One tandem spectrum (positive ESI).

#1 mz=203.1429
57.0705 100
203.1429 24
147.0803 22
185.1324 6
Ion formula C14H19O+; adduct and structure open. It comes off at 4.7 min.
Fragment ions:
  57.0705 = C4H9+
  147.0803 = C10H11O+ loss of C4H8
  185.1324 = C14H17+ loss of H2O
  203.1429 = precursor

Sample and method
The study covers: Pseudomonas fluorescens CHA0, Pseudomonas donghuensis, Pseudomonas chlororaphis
Acquired on: Q Exactive HF
Preparation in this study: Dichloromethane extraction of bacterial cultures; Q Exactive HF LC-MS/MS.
Extract: dichloromethane
Study: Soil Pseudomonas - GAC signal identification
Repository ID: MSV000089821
